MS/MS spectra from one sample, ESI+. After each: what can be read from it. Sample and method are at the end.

MsmsSpectrum(SpectrumId=1, PrecursorMz=716.5217, PrecursorCharge="1+", masses=np.array([575.5038,576.5015,499.2946,517.3199,265.2672,481.2856,307.0849,435.2881,566.2607,501.3041,554.2143,257.1303,365.1944,496.2537,673.3892,191.0710,345.0448,566.1614,261.1459,491.0865,643.2444,557.2537,280.2734,390.1135,472.2024,442.2368,523.1844,651.8470]), heights=np.array([100.0,41.5,12.8,10.5,10.3,10.2,9.6,8.9,8.9,8.8,8.2,8.1,8.1,8.1,8.1,8.1,7.5,7.4,7.3,7.1,7.1,7.0,7.0,7.0,7.0,6.9,6.9,6.8]), annotation=["C37H67O4+","","","","","","","C22H44O6P+","","","","C13H22O3P+","","","","C11H11O3+","","","","","","","","","","","",""])
Call: Fragments are those of a phosphatidylethanolamine. Mass fits PE 34:2, C39H74NO8P, as [M+H]+. RT = 4.4 min

MsmsSpectrum(SpectrumId=2, PrecursorMz=716.5240, PrecursorCharge="1+", masses=np.array([575.5065,576.5068,614.1951,552.8215,259.1369,373.1953,281.2791,686.3545,211.1304,442.2440,527.1210,233.1657,635.1282,349.0934,485.2916,406.0407,511.6556,554.1328,377.1609,699.3231,237.2164,672.2958,271.1612,429.1936,513.2037,287.1398,371.1628,501.2809]), heights=np.array([100.0,37.9,10.0,9.6,9.4,9.4,9.3,9.2,9.1,8.5,8.5,8.2,8.1,7.8,7.5,7.1,7.1,7.1,7.0,7.0,6.9,6.7,6.6,6.6,6.5,6.4,6.4,6.4]), annotation=["","","","","","","","","","","","","","","","","","","","","","","","","","C14H24O4P+","",""])
Call: [M+H]+ of PE 34:2, C39H74NO8P (rule-based lipid annotation). RT = 4.5 min

MsmsSpectrum(SpectrumId=3, PrecursorMz=535.3261, PrecursorCharge="1+", masses=np.array([471.3107,472.3166,221.1545,185.1324,203.1457,219.1392,435.2491,191.1486,517.3071,389.2870,463.2854,189.1278,533.2654,453.2967,297.1874,435.2962,533.3467,331.1596,309.1661,369.1993,337.2101,256.2096,459.2592,424.0772,263.1283,183.1417,261.1454,192.1549]), heights=np.array([100.0,36.1,30.9,23.2,22.4,15.7,13.5,13.0,11.9,11.8,11.4,11.0,11.0,10.0,10.0,9.9,9.9,9.3,9.1,9.1,8.9,8.7,8.6,8.5,8.2,8.0,7.9,7.8]), annotation=["C29H43O5+ loss of CH2O2 + H2O","","","C14H17+","","","","","","","C30H39O4+ loss of H8O4","C13H17O+","","","","C22H43O8+","","","","","","","","","C15H19O4+","","",""])
Call: Ion formula C30H47O8+; adduct and structure open. RT = 4.6 min

MsmsSpectrum(SpectrumId=4, PrecursorMz=517.3166, PrecursorCharge="1+", masses=np.array([187.1477,201.1638,453.3004,185.1327,203.1454,469.2961,435.2925,189.1277,455.3072,213.1634,213.1283,201.1273,203.1804,391.3022,199.1458,249.1496,259.1721,189.1656,454.2956,175.1489,409.3106,202.1663,191.1073,437.3037,205.1578,215.1033,221.1527,451.2858]), heights=np.array([100.0,89.5,64.5,64.3,45.7,45.4,44.6,41.1,39.2,39.1,37.0,36.8,36.7,36.4,33.1,32.2,32.2,27.8,27.1,25.3,23.7,23.2,22.8,21.8,21.2,21.0,20.7,20.6]), annotation=["C14H19+","C15H21+","C29H41O4+ loss of CH2O2 + H2O","C14H17+","","C29H41O5+ loss of CH4O2","","C13H17O+","","C16H21+","","C14H17O+","","","","","","","","C13H19+","C28H41O2+","","C12H15O2+","C29H41O3+ loss of CH4O4","C14H21O+","","C14H21O2+","C29H39O4+ loss of CH6O3"])
Call: Ion formula C30H45O7+; adduct and structure open. RT = 4.7 min

MsmsSpectrum(SpectrumId=5, PrecursorMz=698.4114, PrecursorCharge="1+", masses=np.array([455.3136,437.3059,456.3169,249.1489,391.2984,419.2924,427.2901,371.2530,409.3077,420.2986,473.3174,259.1713,438.3051,501.3182,231.1349,254.2047,381.2731,392.3051,483.3119,502.3337,263.1678,197.1476,337.1725,475.3282,201.1618,399.2861,239.1435,245.1476]), heights=np.array([100.0,67.1,48.1,29.6,28.2,27.3,23.1,21.6,19.3,18.1,16.7,16.6,14.5,12.9,11.6,10.8,10.7,10.1,9.8,9.4,9.0,8.6,8.6,8.5,8.3,8.1,8.0,7.9]), annotation=["C29H43O4+","","","C15H21O3+","","","C20H43O9+","","C28H41O2+","","","","C21H44NO8+","C30H45O6+","","","","C28H40O+•","","","","","","","","","C17H19O+",""])
Call: Ion formula C36H60NO12+; adduct and structure open. RT = 4.7 min

MsmsSpectrum(SpectrumId=6, PrecursorMz=277.1802, PrecursorCharge="1+", masses=np.array([231.1735,213.1632,203.1434,189.1652,274.0713,266.1396,207.1091,173.0967,210.9013,239.0892,174.1372,204.1443,247.0520,231.2076,241.1675,259.1678,173.1326,231.1338,214.1665,186.8266,215.1715,213.0396]), heights=np.array([100.0,63.7,32.7,28.8,20.3,17.9,17.5,16.3,15.7,14.8,13.2,12.7,12.5,12.1,11.9,11.8,9.9,9.6,9.2,8.7,6.9,5.2]), annotation=["C16H23O+ loss of CH2O2","C16H21+ loss of CH2O2 + H2O","C14H19O+ loss of C3H6O2","","","","","C12H13O+","","","","","","","","C17H23O2+ loss of H2O","C13H17+","","","","",""])
Call: Ion formula C17H25O3+; adduct and structure open. RT = 4.8 min

MsmsSpectrum(SpectrumId=7, PrecursorMz=716.5213, PrecursorCharge="1+", masses=np.array([575.5020,576.5068,513.2797,327.1222,219.2082,280.2610,577.5266,368.2503,409.1900,578.5071,443.2410,561.2572,333.1687,206.1977,455.3057,588.8807,281.1162,330.1841,471.0948,237.2276,383.2097,302.2170,671.4082,579.4932,248.2417,584.1272,684.2253,507.8082]), heights=np.array([100.0,42.1,12.4,11.4,9.7,9.6,9.1,8.8,8.8,8.3,7.8,7.7,7.6,7.5,7.3,7.0,6.8,6.8,6.8,6.8,6.7,6.6,6.6,6.4,6.3,6.3,6.3,6.2]), annotation=["C37H67O4+","","","","","","","","","","","","C19H25O5+","","","","C18H17O3+","","","","","","","","","","",""])
Call: Level 3: PE 34:2 | C39H74NO8P | [M+H]+. RT = 5.2 min

MsmsSpectrum(SpectrumId=8, PrecursorMz=716.5209, PrecursorCharge="1+", masses=np.array([575.5022,576.5071,237.2258,577.5103,206.0682,385.2019,665.3184,360.0194,403.2130,339.2935,395.3148,219.1402,679.3880,566.2774,320.6607,651.3224,429.1418,401.1819,477.1051,251.0553,265.2654,634.3110,189.1274,266.2598,217.0878,267.1005,371.0484,633.1028]), heights=np.array([100.0,25.1,12.1,11.5,9.5,8.3,8.2,8.0,7.6,7.3,7.2,7.0,6.9,6.8,6.6,6.6,6.4,6.4,6.3,6.2,6.2,6.1,6.0,5.9,5.7,5.7,5.7,5.7]), annotation=["C37H67O4+","","","","","C23H29O5+","","","","","C24H43O4+","","","","","","","","","","","","C13H17O+","","","C17H15O3+","",""])
Call: Level 3: PE 34:2 | C39H74NO8P | [M+H]+. RT = 5.3 min

MsmsSpectrum(SpectrumId=9, PrecursorMz=317.2115, PrecursorCharge="1+", masses=np.array([238.1722,253.1947,223.1481,239.1756,254.1984,189.1280,197.1325,225.1643,183.1166,201.1293,211.1486,224.1505,210.1411,171.1191,253.1609,198.1378,195.1173,190.1298,185.1342,255.2005,209.1326,226.1701]), heights=np.array([100.0,82.2,26.9,22.0,17.1,14.6,13.7,9.8,9.3,7.6,5.6,5.3,3.6,3.4,2.8,2.8,2.6,2.4,2.3,2.3,2.2,2.1]), annotation=["C18H22+•","C19H25+ loss of CH2O2 + H2O","C17H19+ loss of C3H10O3","","","C13H17O+","C15H17+","C17H21+ loss of C3H8O3","C14H15+","","C16H19+","","","","","","","","","","",""])
Call: Ion C20H29O3+, likely [M+H]+ of C20H28O3; structure open. Likely class: Prenol lipids. RT = 5.5 min.
Structure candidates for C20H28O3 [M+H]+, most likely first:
- 24% CC(C)(O)c1ccc2c(c1)CCC1C(C)(C(=O)O)CCCC21C
- 4% Majusanic acid E, CC(CO)c1ccc2c(c1)CCC1C(C)(C(=O)O)CCCC21C
- 4% CC(C)c1ccc2c(c1)C(O)CC1C(C)(C(=O)O)CCCC21C
- 68% none of these

MsmsSpectrum(SpectrumId=10, PrecursorMz=716.5213, PrecursorCharge="1+", masses=np.array([575.5018,576.5058,237.2215,311.2603,265.2479,475.3048,577.5181,247.2393,375.1756,505.1674,206.1314,268.2160,383.1829,187.1099,339.2795,685.2374,661.9692,275.2008,308.2948,229.1605,454.0493,353.2198,461.2402,637.0134,667.3607,363.1954,614.3137,277.0903]), heights=np.array([100.0,48.9,20.0,9.9,9.8,9.3,8.6,6.3,6.2,6.2,6.1,6.1,6.1,5.8,5.6,5.6,5.5,5.4,5.3,5.3,5.1,5.1,5.0,5.0,5.0,5.0,4.9,4.8]), annotation=["C37H67O4+","","C16H29O+","","","","C37H69O4+","","","","","","C16H32O8P+","","","","","C18H27O2+","C20H38NO+","","","","","","","C24H27O3+","",""])
Call: [M+H]+ of PE 34:2, C39H74NO8P (rule-based lipid annotation). RT = 5.8 min

MsmsSpectrum(SpectrumId=11, PrecursorMz=716.5229, PrecursorCharge="1+", masses=np.array([575.5026,576.5074,237.2262,437.1902,265.2527,184.0775,399.2080,476.5380,231.1566,213.1743,247.2370,349.2025,577.5193,232.9963,308.2939,593.2601,543.1662,379.2529,688.3932,300.1579,429.2727,195.1148,351.1816,476.2882,315.0800,341.1392,421.2089,551.2676]), heights=np.array([100.0,30.2,13.5,11.9,10.9,6.6,6.2,5.9,5.6,5.5,5.1,5.1,5.1,5.0,4.9,4.9,4.8,4.5,4.4,4.2,4.1,4.1,4.1,4.0,3.8,3.8,3.8,3.8]), annotation=["C37H67O4+","","","","C18H33O+","","","","","","","","C37H69O4+","","C20H38NO+","","","","","","","C8H20O3P+","","","","","",""])
Call: Ion formula C39H75NO8P+; adduct and structure open. Likely class: Glycerophospholipids. RT = 5.9 min

MsmsSpectrum(SpectrumId=12, PrecursorMz=439.3578, PrecursorCharge="1+", masses=np.array([203.1798,191.1800,205.1953,189.1646,204.1862,217.1929,201.1641,249.1834,192.1815,393.3510,190.1676,193.1212,206.1932,207.1373,177.1666,221.1920,233.1546,231.1744,245.2347,250.1904,421.3363,216.1795,229.1941,269.1069,175.1462,279.2399,368.2034,261.1882]), heights=np.array([100.0,31.0,15.2,12.5,10.3,8.0,7.0,6.4,5.2,4.9,4.6,4.0,3.6,3.2,3.1,3.1,2.8,2.8,2.7,2.7,2.4,2.4,2.4,2.4,2.3,2.3,2.3,2.2]), annotation=["C15H23+","C14H23+","C15H25+","C14H21+","C15H24+•","","C15H21+","","","C29H45+ loss of CH2O2","","","","","","","","","","","","","","","","","",""])
Call: Ion formula C30H47O2+; adduct and structure open. Likely class: Prenol lipids. RT = 6.3 min

MsmsSpectrum(SpectrumId=13, PrecursorMz=760.5486, PrecursorCharge="1+", masses=np.array([619.5278,620.5319,621.5283,265.2495,184.0793,530.4122,462.2963,382.3002,575.3923,352.2541,619.6665,339.2875,340.2923,592.2734,257.0819,457.3205,402.6549,715.4825,435.2606,348.2288,339.0062,435.2153,507.1548,363.2698,466.0880,405.2168,649.0042,326.1325]), heights=np.array([100.0,35.0,15.8,14.9,11.5,8.8,8.2,8.0,7.6,7.3,6.8,6.7,6.5,6.5,6.4,6.1,6.1,6.1,5.9,5.8,5.7,5.7,5.6,5.5,5.4,5.4,5.3,5.2]), annotation=["C39H71O5+","","","","","","C23H45NO6P+","","","","","C21H39O3+","","","","","","","","C17H35NO4P+","","C20H36O8P+","","","","C23H34O4P+","",""])
Call: Ion formula C41H79NO9P+; adduct and structure open. RT = 6.5 min

MsmsSpectrum(SpectrumId=14, PrecursorMz=454.2930, PrecursorCharge="1+", masses=np.array([313.2744,314.2809,282.2788,201.1612,283.2874,439.3618,369.1075,245.2203,406.7771,436.3242,175.1685,173.1347,181.1548,437.3174,355.2816,407.3270,215.1016,388.9751,291.2043,165.1284,176.1460,343.2452,296.2421,213.1591,316.9827]), heights=np.array([100.0,25.2,19.9,5.0,4.0,2.9,2.9,2.8,2.7,2.6,2.5,2.5,2.4,2.4,2.3,2.3,2.2,2.2,2.2,2.1,2.1,2.1,2.1,2.1,2.0]), annotation=["C19H37O3+","","C18H36NO+","","","","","","","","","","","","","","","","","","","","","",""])
Call: [M+H]+ of LPE 16:0, C21H44NO7P (rule-based lipid annotation). RT = 6.5 min

MsmsSpectrum(SpectrumId=15, PrecursorMz=760.5468, PrecursorCharge="1+", masses=np.array([619.5287,620.5296,308.2985,339.2928,621.5436,381.3018,184.0714,423.3073,568.3577,196.1108,291.1988,503.2736,699.3897,683.2292,572.9956,355.2815,235.2388,724.4020,523.2143,439.7356,453.3267,462.2825,515.7724,679.7844,186.8316,589.8097,407.2724,413.1970]), heights=np.array([100.0,31.4,14.0,11.7,11.3,10.0,7.4,6.6,6.6,6.6,5.8,5.6,5.6,5.6,5.5,5.4,5.2,5.2,5.1,5.1,4.9,4.9,4.9,4.7,4.5,4.5,4.5,4.5]), annotation=["C39H71O5+","","","C24H37N+•","C39H73O5+","C26H39NO+•","","","C27H55NO9P+","","","","","","","","","","","","","C19H45NO9P+","","","","","",""])
Call: Ion formula C41H79NO9P+; adduct and structure open. Likely class: Glycerophospholipids. RT = 6.5 min

MsmsSpectrum(SpectrumId=16, PrecursorMz=480.3092, PrecursorCharge="1+", masses=np.array([339.2901,340.2981,308.2948,265.2572,214.0957,403.2188,280.2077,197.0761,199.1510,273.0778,251.1901,397.1086,341.2940,449.2448,306.1357,459.3608,347.2747,399.3228,174.0908,227.1342,266.2549,455.3038,478.3562,463.2870,253.1616,373.0954,215.1510,461.1877]), heights=np.array([100.0,23.5,16.3,7.4,6.4,6.0,5.6,5.2,5.2,5.2,5.0,4.5,4.4,4.4,4.4,4.3,4.2,4.0,4.0,3.9,3.8,3.7,3.7,3.7,3.6,3.4,3.4,3.3]), annotation=["C21H39O3+","","C20H38NO+","","","","","","","","","","","","","","","","","","","","","","","","",""])
Call: Level 3: LPE 18:1 | C23H46NO7P | [M+H]+. RT = 6.6 min

MsmsSpectrum(SpectrumId=17, PrecursorMz=760.5477, PrecursorCharge="1+", masses=np.array([619.5270,620.5325,265.2521,184.0758,339.2921,367.2956,355.2854,621.5515,308.2896,477.5581,593.5157,381.3066,335.1854,712.4370,241.1955,414.2899,703.2457,651.1554,758.4038,607.2457,756.5654,575.5063,294.2934,210.1130,725.5247,417.1957,515.7213]), heights=np.array([100.0,35.2,11.0,10.2,6.8,6.7,6.1,5.3,4.3,2.6,2.5,2.5,2.4,2.3,2.3,2.3,2.2,2.2,2.2,2.2,2.2,2.1,2.1,2.1,2.1,2.0,2.0]), annotation=["C39H71O5+","","C18H33O+","C12H10NO+","","C19H44O4P+","C21H39O4+","","","","","","","","","","","","","","","","","","","",""])
Call: Ion formula C41H79NO9P+; adduct and structure open. Likely class: Glycerophospholipids. RT = 6.8 min

MsmsSpectrum(SpectrumId=18, PrecursorMz=760.5474, PrecursorCharge="1+", masses=np.array([619.5278,620.5309,265.2543,621.5445,339.2917,184.0727,355.2871,308.2981,381.3057,714.4730,415.2199,382.3069]), heights=np.array([100.0,33.1,12.3,8.6,7.5,7.3,5.8,4.5,4.1,2.3,2.2,2.1]), annotation=["C39H71O5+","","","C39H73O5+","","C5H15NO4P+","","","","","",""])
Call: Ion formula C41H79NO9P+; adduct and structure open. Likely class: Glycerophospholipids. RT = 7.1 min

MsmsSpectrum(SpectrumId=19, PrecursorMz=651.5670, PrecursorCharge="1+", masses=np.array([351.3008,369.3117,352.2863,333.2901,387.3207,397.3409,651.5724,579.2259,237.2224,370.3081,580.2236,353.2901,334.2936,388.3232,265.2513,633.5535,305.2927,594.2424,494.2248,621.2354,377.3164,306.2866,395.3337,398.3438,254.2495,649.4187,535.2363,335.3051]), heights=np.array([100.0,81.5,55.2,34.7,28.6,28.2,17.2,16.0,15.6,14.4,8.9,8.7,7.5,6.6,5.8,5.7,5.5,5.4,4.9,4.9,4.8,4.2,4.0,3.8,3.5,3.5,3.0,2.8]), annotation=["C21H39N2O2+","C21H41N2O3+","C24H36N2+•","C21H37N2O+","C21H43N2O4+","C23H45N2O3+","precursor","","","","","","","","C18H33O+","C39H73N2O4+ loss of H2O","","","","","C23H41N2O2+","","","","","","",""])
Call: Ion C39H75N2O5+, likely [M+H]+ of C39H74N2O5; structure open. Likely class: Carboxylic acids and derivatives. RT = 7.8 min.
Structure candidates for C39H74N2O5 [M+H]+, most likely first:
- 8% CCCCCCCCC=CCCCCCCCC(=O)OC(CCCCCCCCCCCCC)CC(=O)NC(CCCN)C(=O)O (in silico)
- 7% CCCCCCCCC=CCCCCCCCC(=O)OC(CCCCCCCC)CCCCCCC(=O)NC(CCCN)C(=O)O
- 85% none of these

MsmsSpectrum(SpectrumId=20, PrecursorMz=439.3575, PrecursorCharge="1+", masses=np.array([203.1797,191.1802,189.1633,205.1955,201.1644,215.1815,249.1850,261.1848,204.1855,243.2106,393.3543,217.1954,192.1839,206.2010,229.1956,231.2083,235.1686,255.2106,247.1715,202.1689,177.1655,207.1731,221.1892,175.1515,257.2298,394.3597,190.1671,439.3590]), heights=np.array([100.0,38.1,32.1,28.3,26.7,17.5,10.8,10.5,10.2,9.2,8.6,7.4,6.8,6.7,6.1,5.8,5.7,5.6,5.3,5.1,4.7,4.5,4.2,4.2,4.1,3.9,3.9,3.6]), annotation=["C15H23+","C14H23+","C14H21+","C15H25+","C15H21+","","C16H25O2+","C17H25O2+","","C18H27+","","C16H25+","","","C17H25+","","C15H23O2+","C19H27+","","","","C14H23O+","C15H25O+","","","","","precursor"])
Call: Ion formula C30H47O2+; adduct and structure open. Likely class: Prenol lipids. RT = 7.9 min

MsmsSpectrum(SpectrumId=21, PrecursorMz=651.5663, PrecursorCharge="1+", masses=np.array([351.3009,369.3120,352.2903,333.2897,397.3427,387.3220,651.5649,370.3139,237.2227,353.2895,388.3247,305.2958,398.3430,334.2962,605.2421,490.2042,371.3180,633.5550,634.5576,306.2865,265.2529,309.2882,649.4375,377.3159,254.2482]), heights=np.array([100.0,79.3,53.2,29.9,25.1,20.4,20.3,19.2,15.3,13.1,7.0,6.9,6.5,6.0,5.9,5.7,4.2,4.0,3.1,3.0,3.0,2.9,2.7,2.3,2.1]), annotation=["C21H39N2O2+","C21H41N2O3+","","C21H37N2O+","C23H45N2O3+","C21H43N2O4+","precursor","","","","","C20H37N2+","","C18H40NO4+","","","","C39H73N2O4+ loss of H2O","","","","","","",""])
Call: Ion C39H75N2O5+, likely [M+H]+ of C39H74N2O5; structure open. Likely class: Carboxylic acids and derivatives. RT = 8.2 min.
Structure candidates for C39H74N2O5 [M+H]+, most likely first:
- 8% CCCCCCCCC=CCCCCCCCC(=O)OC(CCCCCCCCCCCCC)CC(=O)NC(CCCN)C(=O)O (in silico)
- 7% CCCCCCCCC=CCCCCCCCC(=O)OC(CCCCCCCC)CCCCCCC(=O)NC(CCCN)C(=O)O
- 85% none of these

MsmsSpectrum(SpectrumId=22, PrecursorMz=625.5519, PrecursorCharge="1+", masses=np.array([351.2999,369.3111,352.2860,333.2916,237.2197,387.3190,371.3268,623.2919,625.5472,334.2964,370.3167,623.4467,299.0640,623.4896,372.3281,622.0264,388.3321,285.0163,305.2953,591.4382,622.3119,306.2768,255.2601,565.2332,335.3029,353.2930,227.1476,286.0188]), heights=np.array([100.0,96.2,58.6,32.0,28.2,25.6,20.1,17.0,16.3,13.8,13.1,11.6,11.3,10.8,10.5,9.9,9.5,8.5,7.5,7.1,6.5,6.2,6.1,6.1,6.1,6.1,6.0,5.8]), annotation=["C21H39N2O2+","C21H41N2O3+","C21H38NO3+","","","","C21H43N2O3+","","precursor","","","","","","","","","","C20H37N2+","","","","","","","","",""])
Call: Ion C37H73N2O5+, likely [M+H]+ of C37H72N2O5; structure open. Likely class: Carboxylic acids and derivatives. RT = 9.1 min.
Structure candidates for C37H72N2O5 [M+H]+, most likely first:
- 14% CCCCCCCCCCCCCCCC(=O)OC(CCCCCCCCCCCCC)CC(=O)NC(CCCN)C(=O)O
- 4% CCCCCCCCCCCCCCCC(=O)OC(CCCCCCCC)CCCCCCC(=O)NC(CCCN)C(=O)O
- 82% none of these

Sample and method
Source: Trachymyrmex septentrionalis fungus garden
MS platform: maXis
Run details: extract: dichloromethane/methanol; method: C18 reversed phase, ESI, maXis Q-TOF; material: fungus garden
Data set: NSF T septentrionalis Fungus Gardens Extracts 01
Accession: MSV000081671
